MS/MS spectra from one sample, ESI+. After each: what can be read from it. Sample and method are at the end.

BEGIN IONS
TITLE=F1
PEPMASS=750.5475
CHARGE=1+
227.175 462 C12H23N2O2+
295.240 237
298.214 580
340.260 574 C18H34N3O3+
383.299 280 C15H39N6O5+
411.295 819
412.303 281
479.361 279
496.387 402
524.379 999 C27H50N5O5+
525.383 285
592.440 289
609.465 279
637.465 395
END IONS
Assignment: C39H72N7O7+; most likely C39H71N7O7 as [M+H]+. No structure assigned. Class: Carboxylic acids and derivatives. Confidence 0.98. Eluted at 404 s.

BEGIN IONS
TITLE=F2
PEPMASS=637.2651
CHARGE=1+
473.193 96
549.254 52
559.234 999 C34H31N4O4+
560.232 320 C35H32N2O5+•
561.237 56
587.229 179 C35H31N4O5+
588.231 121
619.257 217 C36H35N4O6+
620.266 77
637.267 49 C36H37N4O7+ (precursor)
END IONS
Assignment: C36H37N4O7+; most likely C36H36N4O7 as [M+H]+. No structure assigned. Class: Tetrapyrroles and derivatives. Confidence 0.90. Eluted at 488 s.

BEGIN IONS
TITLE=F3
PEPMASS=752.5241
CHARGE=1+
184.073 125 C5H15NO4P+
251.161 51
311.117 58
391.087 48
468.339 61
503.240 56
575.494 54
611.481 71 C36H68O5P+
613.487 57
711.943 64
718.342 52
749.478 53
750.561 74
752.527 999 C42H75NO8P+ (precursor)
END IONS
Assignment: [M+H]+ of PC 34:5, C42H74NO8P (rule-based lipid annotation). Eluted at 514 s.

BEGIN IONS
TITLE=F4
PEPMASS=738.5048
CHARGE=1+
184.077 190
248.994 117 C11H6O5P+
261.224 201
335.254 129
474.378 132
563.508 146
575.508 190 C40H65NO+•
597.488 999 C39H65O4+
598.486 427
599.499 341
601.511 441
679.459 126 C38H66NO7P+•
719.510 166
720.514 187
END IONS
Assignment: Ion formula C41H73NO8P+; adduct and structure open. Class: Glycerophospholipids. Confidence 0.99. Eluted at 525 s.

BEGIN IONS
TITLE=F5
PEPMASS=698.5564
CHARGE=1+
256.263 50 C16H34NO+
262.253 999 C18H32N+
263.258 102
280.263 193 C18H34NO+
518.489 58
END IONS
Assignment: C40H76NO8+; most likely C40H75NO8 as [M+H]+. No structure assigned. Class: Sphingolipids. Confidence 0.96. Eluted at 583 s.

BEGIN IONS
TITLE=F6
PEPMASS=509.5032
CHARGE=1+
209.149 62
226.215 133
253.259 101
254.247 998 C16H32NO+
255.257 107
281.294 149 C18H37N2+
282.279 999 C18H36NO+
283.125 84
283.287 190
310.310 180 C20H40NO+
353.956 59
475.464 68 C31H59N2O+
477.322 62
506.330 65
END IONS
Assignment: C32H65N2O2+; most likely C32H64N2O2 as [M+H]+. No structure assigned. Class: Fatty Acyls. Confidence 0.91. Eluted at 637 s.
Ranked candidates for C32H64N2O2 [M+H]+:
50% N-[2-(tetradecanoylamino)ethyl]hexadecanamide, CCCCCCCCCCCCCCCC(=O)NCCNC(=O)CCCCCCCCCCCCC
50% other

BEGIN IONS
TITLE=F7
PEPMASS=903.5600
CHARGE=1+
239.096 491
299.061 405
355.070 999 C21H11N2O4+
356.067 320
359.030 527
415.034 160
429.088 809
430.089 174
538.253 306 C29H36N3O7+
565.246 162 C33H33N4O5+
625.263 567 C35H37N4O7+
626.266 223
885.557 202
903.571 310 C55H75N4O7+ (precursor)
END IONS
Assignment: Ion formula C55H75N4O7+; adduct and structure open. Confidence 1.00. Eluted at 696 s.

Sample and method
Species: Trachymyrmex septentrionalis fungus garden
Acquired on: maXis
Extract: dichloromethane/methanol
Material: fungus garden
Method: C18 reversed phase, ESI, maXis Q-TOF
Dataset: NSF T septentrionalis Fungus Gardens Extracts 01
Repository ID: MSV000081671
